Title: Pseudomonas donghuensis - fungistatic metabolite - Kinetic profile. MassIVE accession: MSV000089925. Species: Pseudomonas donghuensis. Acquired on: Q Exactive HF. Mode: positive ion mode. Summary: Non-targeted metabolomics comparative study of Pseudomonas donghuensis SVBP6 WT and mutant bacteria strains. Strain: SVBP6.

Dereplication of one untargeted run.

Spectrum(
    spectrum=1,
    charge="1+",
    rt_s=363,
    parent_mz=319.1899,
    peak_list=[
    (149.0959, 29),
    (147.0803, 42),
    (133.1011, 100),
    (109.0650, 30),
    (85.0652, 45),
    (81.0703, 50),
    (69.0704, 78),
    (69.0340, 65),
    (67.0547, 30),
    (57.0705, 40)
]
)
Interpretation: C19H27O4+; most likely C19H26O4 as [M+H]+. No structure assigned.
Fragment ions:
  m/z 57.0705 C4H9+
  m/z 67.0547 C5H7+
  m/z 69.0340 C4H5O+
  m/z 69.0704 C5H9+
  m/z 81.0703 C6H9+
  m/z 85.0652 C5H9O+
  m/z 109.0650 C7H9O+
  m/z 133.1011 C10H13+
  m/z 147.0803 C10H11O+
  m/z 149.0959 C10H13O+

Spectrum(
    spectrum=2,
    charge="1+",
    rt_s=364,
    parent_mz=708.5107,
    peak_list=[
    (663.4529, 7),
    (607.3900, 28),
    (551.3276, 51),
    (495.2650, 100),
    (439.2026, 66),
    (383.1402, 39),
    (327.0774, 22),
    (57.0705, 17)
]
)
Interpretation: Unknown.

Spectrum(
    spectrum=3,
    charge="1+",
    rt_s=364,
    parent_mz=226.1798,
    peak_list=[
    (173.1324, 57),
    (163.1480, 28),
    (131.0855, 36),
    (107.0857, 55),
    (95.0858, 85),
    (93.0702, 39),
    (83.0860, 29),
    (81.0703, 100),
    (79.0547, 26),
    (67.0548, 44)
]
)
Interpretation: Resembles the [M+H-H2O]+ spectrum of Brassylic acid (O=C(O)CCCCCCCCCCCC(=O)O, m/z 227.1642); the precursor differs by +HN -O. Ion formula C13H24NO2+. Most simply O replaced by NH (such as acid to amide), position undetermined. The scaffold is a hypothesis.
Fragment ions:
  m/z 79.0547 C6H7+
  m/z 81.0703 C6H9+
  m/z 83.0860 C6H11+
  m/z 93.0702 C7H9+
  m/z 95.0858 C7H11+
  m/z 107.0857 C8H11+
  m/z 131.0855 C10H11+ (loss of C3H13NO2)
  m/z 163.1480 C12H19+ (loss of CH5NO2)
  m/z 173.1324 C13H17+ (loss of 2 H2O + NH3)

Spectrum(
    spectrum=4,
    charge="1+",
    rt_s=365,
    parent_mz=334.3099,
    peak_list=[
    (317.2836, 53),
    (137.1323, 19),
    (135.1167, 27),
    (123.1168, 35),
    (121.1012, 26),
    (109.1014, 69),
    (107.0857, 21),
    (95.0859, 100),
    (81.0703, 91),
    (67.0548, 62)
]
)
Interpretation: The ion is C22H40NO+. Likely class: Fatty Acyls.
Fragment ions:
  m/z 67.0548 C5H7+
  m/z 81.0703 C6H9+
  m/z 95.0859 C7H11+
  m/z 107.0857 C8H11+
  m/z 109.1014 C8H13+
  m/z 121.1012 C9H13+
  m/z 123.1168 C9H15+
  m/z 135.1167 C10H15+
  m/z 137.1323 C10H17+
  m/z 317.2836 C22H37O+ (loss of NH3)

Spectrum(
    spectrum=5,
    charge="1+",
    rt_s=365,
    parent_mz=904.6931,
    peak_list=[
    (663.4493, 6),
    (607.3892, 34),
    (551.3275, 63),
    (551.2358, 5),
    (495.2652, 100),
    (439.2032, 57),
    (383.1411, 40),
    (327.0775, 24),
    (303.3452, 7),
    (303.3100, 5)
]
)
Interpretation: No annotation.

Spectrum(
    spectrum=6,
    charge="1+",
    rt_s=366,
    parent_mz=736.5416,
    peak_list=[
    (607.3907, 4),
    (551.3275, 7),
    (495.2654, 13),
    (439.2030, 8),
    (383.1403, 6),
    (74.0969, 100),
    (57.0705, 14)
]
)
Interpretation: Unassigned.

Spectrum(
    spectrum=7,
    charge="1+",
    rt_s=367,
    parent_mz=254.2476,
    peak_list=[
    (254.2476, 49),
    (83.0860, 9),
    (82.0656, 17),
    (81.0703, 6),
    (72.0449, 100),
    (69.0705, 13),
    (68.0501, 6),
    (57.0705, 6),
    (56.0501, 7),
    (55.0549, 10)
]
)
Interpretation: C16H32NO+; most likely C16H31NO as [M+H]+. No structure assigned.
Possible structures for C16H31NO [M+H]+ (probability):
  CCCCCCCCCCCCCC=CC=NO (in silico) 21%
  none of these 79%
Fragment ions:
  m/z 55.0549 C4H7+
  m/z 56.0501 C3H6N+
  m/z 57.0705 C4H9+
  m/z 68.0501 C4H6N+
  m/z 69.0705 C5H9+
  m/z 72.0449 C3H6NO+
  m/z 81.0703 C6H9+
  m/z 82.0656 C5H8N+
  m/z 83.0860 C6H11+
  m/z 254.2476 C16H32NO+ (precursor)

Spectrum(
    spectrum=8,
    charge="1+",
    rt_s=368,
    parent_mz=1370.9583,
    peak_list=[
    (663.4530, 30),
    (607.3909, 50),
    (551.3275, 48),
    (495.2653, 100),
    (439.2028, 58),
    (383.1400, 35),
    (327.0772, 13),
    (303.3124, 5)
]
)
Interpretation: Unassigned.

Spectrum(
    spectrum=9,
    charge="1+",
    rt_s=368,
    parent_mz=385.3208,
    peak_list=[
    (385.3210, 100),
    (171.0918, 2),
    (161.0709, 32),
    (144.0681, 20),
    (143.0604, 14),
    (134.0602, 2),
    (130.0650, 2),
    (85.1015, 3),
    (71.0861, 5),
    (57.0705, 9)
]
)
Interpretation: C25H41N2O+; most likely C25H40N2O as [M+H]+. No structure assigned.
Fragment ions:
  m/z 57.0705 C4H9+
  m/z 71.0861 C5H11+
  m/z 85.1015 C6H13+
  m/z 130.0650 C9H8N+
  m/z 134.0602 C8H8NO+
  m/z 143.0604 C9H7N2+
  m/z 144.0681 C9H8N2+•
  m/z 161.0709 C9H9N2O+
  m/z 171.0918 C11H11N2+
  m/z 385.3210 C25H41N2O+ (precursor)

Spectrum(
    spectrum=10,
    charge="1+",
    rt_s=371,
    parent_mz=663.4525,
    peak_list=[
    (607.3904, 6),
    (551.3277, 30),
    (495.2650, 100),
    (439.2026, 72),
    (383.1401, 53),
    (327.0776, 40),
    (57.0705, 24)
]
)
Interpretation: Unassigned.

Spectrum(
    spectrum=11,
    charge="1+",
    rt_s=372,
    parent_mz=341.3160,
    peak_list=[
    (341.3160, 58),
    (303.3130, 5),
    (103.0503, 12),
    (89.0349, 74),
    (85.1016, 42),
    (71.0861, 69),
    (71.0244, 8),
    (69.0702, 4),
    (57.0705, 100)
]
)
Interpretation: C20H41N2O2+; most likely C20H40N2O2 as [M+H]+. No structure assigned.
Fragment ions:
  m/z 57.0705 C4H9+
  m/z 69.0702 C5H9+
  m/z 71.0244 C2H3N2O+
  m/z 71.0861 C5H11+
  m/z 85.1016 C6H13+
  m/z 89.0349 C2H5N2O2+
  m/z 103.0503 C3H7N2O2+
  m/z 341.3160 C20H41N2O2+ (precursor)

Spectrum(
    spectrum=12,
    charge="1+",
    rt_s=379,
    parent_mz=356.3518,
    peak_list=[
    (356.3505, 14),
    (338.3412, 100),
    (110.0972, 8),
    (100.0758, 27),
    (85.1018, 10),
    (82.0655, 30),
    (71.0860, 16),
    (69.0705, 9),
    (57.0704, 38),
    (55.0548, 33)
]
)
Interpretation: C22H46NO2+; most likely C22H45NO2 as [M+H]+. No structure assigned.
Fragment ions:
  m/z 55.0548 C4H7+
  m/z 57.0704 C4H9+
  m/z 69.0705 C5H9+
  m/z 71.0860 C5H11+
  m/z 82.0655 C5H8N+
  m/z 85.1018 C6H13+
  m/z 100.0758 C5H10NO+
  m/z 110.0972 C7H12N+
  m/z 338.3412 C22H44NO+ (loss of H2O)
  m/z 356.3505 C22H46NO2+ (precursor)

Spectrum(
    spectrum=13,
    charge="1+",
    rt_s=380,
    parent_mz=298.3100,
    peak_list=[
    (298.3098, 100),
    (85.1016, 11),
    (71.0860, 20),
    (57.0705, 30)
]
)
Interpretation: The ion is C19H40NO+.
Fragment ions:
  m/z 57.0705 C4H9+
  m/z 71.0860 C5H11+
  m/z 85.1016 C6H13+
  m/z 298.3098 C19H40NO+ (precursor)

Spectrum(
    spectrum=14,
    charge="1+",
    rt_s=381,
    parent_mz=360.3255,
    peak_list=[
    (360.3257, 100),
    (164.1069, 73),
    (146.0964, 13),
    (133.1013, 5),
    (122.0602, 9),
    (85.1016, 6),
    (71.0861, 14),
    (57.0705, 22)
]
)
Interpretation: The ion is C24H42NO+.
Fragment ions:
  m/z 57.0705 C4H9+
  m/z 71.0861 C5H11+
  m/z 85.1016 C6H13+
  m/z 122.0602 C7H8NO+
  m/z 133.1013 C10H13+
  m/z 146.0964 C10H12N+
  m/z 164.1069 C10H14NO+
  m/z 360.3257 C24H42NO+ (precursor)

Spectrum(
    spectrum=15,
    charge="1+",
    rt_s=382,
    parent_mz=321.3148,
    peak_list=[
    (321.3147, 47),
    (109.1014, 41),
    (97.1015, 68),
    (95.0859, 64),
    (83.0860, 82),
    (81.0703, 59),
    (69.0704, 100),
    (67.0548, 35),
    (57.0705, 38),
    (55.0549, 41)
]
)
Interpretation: The ion is C22H41O+. Likely class: Fatty Acyls. May be an in-source fragment.
Fragment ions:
  m/z 55.0549 C4H7+
  m/z 57.0705 C4H9+
  m/z 67.0548 C5H7+
  m/z 69.0704 C5H9+
  m/z 81.0703 C6H9+
  m/z 83.0860 C6H11+
  m/z 95.0859 C7H11+
  m/z 97.1015 C7H13+
  m/z 109.1014 C8H13+
  m/z 321.3147 C22H41O+ (precursor)

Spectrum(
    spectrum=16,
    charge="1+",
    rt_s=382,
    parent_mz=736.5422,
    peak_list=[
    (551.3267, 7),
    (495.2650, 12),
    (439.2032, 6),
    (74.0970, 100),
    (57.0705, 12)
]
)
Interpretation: Unknown.

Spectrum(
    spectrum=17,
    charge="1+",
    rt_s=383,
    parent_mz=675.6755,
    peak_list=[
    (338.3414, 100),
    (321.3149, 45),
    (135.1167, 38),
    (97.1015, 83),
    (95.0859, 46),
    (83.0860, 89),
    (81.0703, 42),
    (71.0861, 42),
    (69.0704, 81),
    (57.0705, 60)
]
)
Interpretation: The ion is C44H87N2O2+. Likely class: Fatty Acyls.
Fragment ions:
  m/z 57.0705 C4H9+
  m/z 69.0704 C5H9+
  m/z 71.0861 C5H11+
  m/z 81.0703 C6H9+
  m/z 83.0860 C6H11+
  m/z 95.0859 C7H11+
  m/z 97.1015 C7H13+
  m/z 135.1167 C10H15+
  m/z 321.3149 C22H41O+
  m/z 338.3414 C22H44NO+

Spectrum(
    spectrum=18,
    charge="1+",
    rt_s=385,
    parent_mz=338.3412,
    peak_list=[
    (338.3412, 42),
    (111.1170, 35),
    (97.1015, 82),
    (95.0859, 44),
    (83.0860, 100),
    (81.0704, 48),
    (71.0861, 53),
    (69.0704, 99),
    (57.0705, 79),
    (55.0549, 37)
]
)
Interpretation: The ion is C22H44NO+. Likely class: Fatty Acyls. May be an in-source fragment.
Fragment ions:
  m/z 55.0549 C4H7+
  m/z 57.0705 C4H9+
  m/z 69.0704 C5H9+
  m/z 71.0861 C5H11+
  m/z 81.0704 C6H9+
  m/z 83.0860 C6H11+
  m/z 95.0859 C7H11+
  m/z 97.1015 C7H13+
  m/z 111.1170 C8H15+
  m/z 338.3412 C22H44NO+ (precursor)

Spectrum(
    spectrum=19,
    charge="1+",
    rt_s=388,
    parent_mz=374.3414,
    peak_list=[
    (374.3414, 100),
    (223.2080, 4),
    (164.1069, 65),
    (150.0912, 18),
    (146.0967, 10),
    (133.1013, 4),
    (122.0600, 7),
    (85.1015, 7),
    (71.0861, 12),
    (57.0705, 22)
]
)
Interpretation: C25H44NO+; most likely C25H43NO as [M+H]+. No structure assigned.
Fragment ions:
  m/z 57.0705 C4H9+
  m/z 71.0861 C5H11+
  m/z 85.1015 C6H13+
  m/z 122.0600 C7H8NO+
  m/z 133.1013 C10H13+
  m/z 146.0967 C10H12N+
  m/z 150.0912 C9H12NO+
  m/z 164.1069 C10H14NO+
  m/z 374.3414 C25H44NO+ (precursor)

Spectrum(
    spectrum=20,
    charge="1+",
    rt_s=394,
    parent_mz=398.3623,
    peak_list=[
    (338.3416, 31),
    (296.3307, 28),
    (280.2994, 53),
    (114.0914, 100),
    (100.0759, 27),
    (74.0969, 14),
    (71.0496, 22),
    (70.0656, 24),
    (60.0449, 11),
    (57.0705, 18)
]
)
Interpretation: C24H48NO3+; most likely C24H47NO3 as [M+H]+. No structure assigned. Likely class: Carboxylic acids and derivatives.
Fragment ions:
  m/z 57.0705 C4H9+
  m/z 60.0449 C2H6NO+
  m/z 70.0656 C4H8N+
  m/z 71.0496 C4H7O+
  m/z 74.0969 C4H12N+
  m/z 100.0759 C5H10NO+
  m/z 114.0914 C6H12NO+
  m/z 280.2994 C19H38N+
  m/z 296.3307 C20H42N+
  m/z 338.3416 C22H44NO+ (loss of C2H4O2)

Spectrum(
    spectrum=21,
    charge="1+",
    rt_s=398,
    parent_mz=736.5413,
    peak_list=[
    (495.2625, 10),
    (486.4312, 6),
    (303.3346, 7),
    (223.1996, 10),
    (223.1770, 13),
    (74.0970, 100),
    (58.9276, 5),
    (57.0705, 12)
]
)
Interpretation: Unknown.

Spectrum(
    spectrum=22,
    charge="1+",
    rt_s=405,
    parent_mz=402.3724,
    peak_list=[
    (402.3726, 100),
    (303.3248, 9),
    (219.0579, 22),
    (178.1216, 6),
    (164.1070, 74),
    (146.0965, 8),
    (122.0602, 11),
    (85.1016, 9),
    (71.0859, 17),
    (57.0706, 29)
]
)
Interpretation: C27H48NO+; most likely C27H47NO as [M+H]+. No structure assigned.
Fragment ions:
  m/z 57.0706 C4H9+
  m/z 71.0859 C5H11+
  m/z 85.1016 C6H13+
  m/z 122.0602 C7H8NO+
  m/z 146.0965 C10H12N+
  m/z 164.1070 C10H14NO+
  m/z 402.3726 C27H48NO+ (precursor)

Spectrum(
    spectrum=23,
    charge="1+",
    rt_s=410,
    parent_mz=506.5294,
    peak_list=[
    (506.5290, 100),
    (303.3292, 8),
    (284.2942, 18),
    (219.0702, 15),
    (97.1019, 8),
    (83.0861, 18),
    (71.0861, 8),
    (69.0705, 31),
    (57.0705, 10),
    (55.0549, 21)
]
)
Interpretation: The ion is C34H68NO+.
Fragment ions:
  m/z 55.0549 C4H7+
  m/z 57.0705 C4H9+
  m/z 69.0705 C5H9+
  m/z 71.0861 C5H11+
  m/z 83.0861 C6H11+
  m/z 97.1019 C7H13+
  m/z 284.2942 C18H38NO+
  m/z 506.5290 C34H68NO+ (precursor)

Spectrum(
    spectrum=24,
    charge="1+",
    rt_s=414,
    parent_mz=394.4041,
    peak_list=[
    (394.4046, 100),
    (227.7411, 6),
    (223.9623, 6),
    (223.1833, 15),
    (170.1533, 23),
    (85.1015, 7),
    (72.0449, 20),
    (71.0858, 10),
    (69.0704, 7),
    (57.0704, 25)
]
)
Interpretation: The ion is C26H52NO+.
Possible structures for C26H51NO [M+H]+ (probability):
  N-tricosylprop-2-enamide, C=CC(=O)NCCCCCCCCCCCCCCCCCCCCCCC 13%
  none of these 87%
Fragment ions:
  m/z 57.0704 C4H9+
  m/z 69.0704 C5H9+
  m/z 71.0858 C5H11+
  m/z 72.0449 C3H6NO+
  m/z 85.1015 C6H13+
  m/z 170.1533 C10H20NO+
  m/z 394.4046 C26H52NO+ (precursor)

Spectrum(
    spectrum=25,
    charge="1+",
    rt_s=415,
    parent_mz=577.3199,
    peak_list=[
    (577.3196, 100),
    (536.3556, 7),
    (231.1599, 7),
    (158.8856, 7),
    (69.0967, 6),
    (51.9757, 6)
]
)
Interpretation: No annotation.

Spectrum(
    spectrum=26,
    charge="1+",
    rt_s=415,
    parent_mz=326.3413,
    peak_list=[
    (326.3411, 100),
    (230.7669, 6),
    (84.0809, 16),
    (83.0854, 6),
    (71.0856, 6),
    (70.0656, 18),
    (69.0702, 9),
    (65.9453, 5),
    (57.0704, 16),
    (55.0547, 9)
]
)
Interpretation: Best ion formula, uncertain: C21H44NO+.
Fragment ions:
  m/z 55.0547 C4H7+
  m/z 57.0704 C4H9+
  m/z 69.0702 C5H9+
  m/z 70.0656 C4H8N+
  m/z 71.0856 C5H11+
  m/z 83.0854 C6H11+
  m/z 84.0809 C5H10N+
  m/z 326.3411 C21H44NO+ (precursor)

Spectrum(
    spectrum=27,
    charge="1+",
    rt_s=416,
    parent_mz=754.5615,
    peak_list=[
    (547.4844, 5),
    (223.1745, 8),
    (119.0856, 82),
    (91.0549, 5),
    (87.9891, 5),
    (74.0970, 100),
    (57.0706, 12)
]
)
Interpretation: No annotation.

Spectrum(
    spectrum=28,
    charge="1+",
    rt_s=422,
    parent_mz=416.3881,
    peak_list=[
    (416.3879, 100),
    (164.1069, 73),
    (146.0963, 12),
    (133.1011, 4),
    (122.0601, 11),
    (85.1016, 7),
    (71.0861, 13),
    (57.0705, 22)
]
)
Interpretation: C28H50NO+; most likely C28H49NO as [M+H]+. No structure assigned.
Fragment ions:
  m/z 57.0705 C4H9+
  m/z 71.0861 C5H11+
  m/z 85.1016 C6H13+
  m/z 122.0601 C7H8NO+
  m/z 133.1011 C10H13+
  m/z 146.0963 C10H12N+
  m/z 164.1069 C10H14NO+
  m/z 416.3879 C28H50NO+ (precursor)

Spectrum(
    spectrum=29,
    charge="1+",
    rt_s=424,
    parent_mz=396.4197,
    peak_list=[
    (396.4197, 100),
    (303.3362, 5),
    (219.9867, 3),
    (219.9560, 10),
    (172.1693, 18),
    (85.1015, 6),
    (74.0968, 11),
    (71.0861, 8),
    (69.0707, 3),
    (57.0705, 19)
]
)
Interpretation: C26H54NO+; most likely C26H53NO as [M+H]+. No structure assigned.
Possible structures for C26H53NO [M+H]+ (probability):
  N-hexadecyldecanamide, CCCCCCCCCCCCCCCCNC(=O)CCCCCCCCC 8%
  N,N-dibutyloctadecanamide, CCCCCCCCCCCCCCCCCC(=O)N(CCCC)CCCC 4%
  none of these 88%
Fragment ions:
  m/z 57.0705 C4H9+
  m/z 69.0707 C5H9+
  m/z 71.0861 C5H11+
  m/z 74.0968 C4H12N+
  m/z 85.1015 C6H13+
  m/z 172.1693 C10H22NO+
  m/z 396.4197 C26H54NO+ (precursor)

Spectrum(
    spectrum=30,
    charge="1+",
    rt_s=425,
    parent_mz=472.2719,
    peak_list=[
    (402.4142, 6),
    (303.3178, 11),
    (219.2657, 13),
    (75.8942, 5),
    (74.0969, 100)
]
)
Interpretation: Not annotated.

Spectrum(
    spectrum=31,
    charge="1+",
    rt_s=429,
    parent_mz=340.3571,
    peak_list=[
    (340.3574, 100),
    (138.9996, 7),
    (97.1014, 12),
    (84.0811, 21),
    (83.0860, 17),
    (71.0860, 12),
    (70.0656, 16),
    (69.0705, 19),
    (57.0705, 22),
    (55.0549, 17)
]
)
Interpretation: C22H46NO+; most likely C22H45NO as [M+H]+. No structure assigned.
Fragment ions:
  m/z 55.0549 C4H7+
  m/z 57.0705 C4H9+
  m/z 69.0705 C5H9+
  m/z 70.0656 C4H8N+
  m/z 71.0860 C5H11+
  m/z 83.0860 C6H11+
  m/z 84.0811 C5H10N+
  m/z 97.1014 C7H13+
  m/z 340.3574 C22H46NO+ (precursor)

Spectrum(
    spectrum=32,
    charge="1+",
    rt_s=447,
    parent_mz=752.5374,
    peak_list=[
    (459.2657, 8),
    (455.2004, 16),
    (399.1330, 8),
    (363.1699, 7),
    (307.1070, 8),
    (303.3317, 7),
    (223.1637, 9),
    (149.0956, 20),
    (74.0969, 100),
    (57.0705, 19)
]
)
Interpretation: No annotation.

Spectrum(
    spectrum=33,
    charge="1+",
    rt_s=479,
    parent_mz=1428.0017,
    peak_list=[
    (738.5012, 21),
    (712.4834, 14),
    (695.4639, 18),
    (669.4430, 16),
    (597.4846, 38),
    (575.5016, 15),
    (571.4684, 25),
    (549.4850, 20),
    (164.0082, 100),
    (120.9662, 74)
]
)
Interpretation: No annotation.

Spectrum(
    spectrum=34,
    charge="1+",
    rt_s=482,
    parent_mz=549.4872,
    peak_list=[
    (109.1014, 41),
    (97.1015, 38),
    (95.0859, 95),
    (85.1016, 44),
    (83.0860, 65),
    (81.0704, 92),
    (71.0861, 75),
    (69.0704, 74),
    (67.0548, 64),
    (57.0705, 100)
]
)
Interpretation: C35H65O4+; most likely C35H66O5 as [M+H-H2O]+. No structure assigned. Likely class: Glycerolipids.
Fragment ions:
  m/z 57.0705 C4H9+
  m/z 67.0548 C5H7+
  m/z 69.0704 C5H9+
  m/z 71.0861 C5H11+
  m/z 81.0704 C6H9+
  m/z 83.0860 C6H11+
  m/z 85.1016 C6H13+
  m/z 95.0859 C7H11+
  m/z 97.1015 C7H13+
  m/z 109.1014 C8H13+

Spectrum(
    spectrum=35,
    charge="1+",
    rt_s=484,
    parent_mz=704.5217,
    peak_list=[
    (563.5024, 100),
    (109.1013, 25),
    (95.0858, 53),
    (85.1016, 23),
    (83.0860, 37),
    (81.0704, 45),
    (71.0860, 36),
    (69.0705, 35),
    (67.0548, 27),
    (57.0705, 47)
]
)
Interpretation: phosphatidylethanolamine; PE 33:1; C38H74NO8P; [M+H]+. Sum composition; the individual chains are not resolved.
Fragment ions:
  m/z 57.0705 C4H9+
  m/z 67.0548 C5H7+
  m/z 69.0705 C5H9+
  m/z 71.0860 C5H11+
  m/z 81.0704 C6H9+
  m/z 83.0860 C6H11+
  m/z 85.1016 C6H13+
  m/z 95.0858 C7H11+
  m/z 109.1013 C8H13+
  m/z 563.5024 C36H67O4+

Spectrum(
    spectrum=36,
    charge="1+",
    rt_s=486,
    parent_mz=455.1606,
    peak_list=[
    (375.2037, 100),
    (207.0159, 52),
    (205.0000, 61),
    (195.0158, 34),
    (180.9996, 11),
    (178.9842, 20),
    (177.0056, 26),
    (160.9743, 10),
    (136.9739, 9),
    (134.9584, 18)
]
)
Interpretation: No annotation.

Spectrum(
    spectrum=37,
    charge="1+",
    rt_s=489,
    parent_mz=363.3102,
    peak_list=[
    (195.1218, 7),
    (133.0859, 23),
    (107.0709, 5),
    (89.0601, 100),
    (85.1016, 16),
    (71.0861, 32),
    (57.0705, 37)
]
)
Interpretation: [M+H]+ of C20H42O5: 3,6,9,12-Tetraoxatetracosan-1-ol, CCCCCCCCCCCCOCCOCCOCCOCCO, or an isomer much like it. Likely class: Organooxygen compounds.
Possible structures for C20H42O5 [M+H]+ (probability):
  3,6,9,12-Tetraoxatetracosan-1-ol, CCCCCCCCCCCCOCCOCCOCCOCCO 45%
  none of these 55%
Fragment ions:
  m/z 57.0705 C4H9+
  m/z 71.0861 C5H11+
  m/z 85.1016 C6H13+
  m/z 107.0709 C4H11O3+
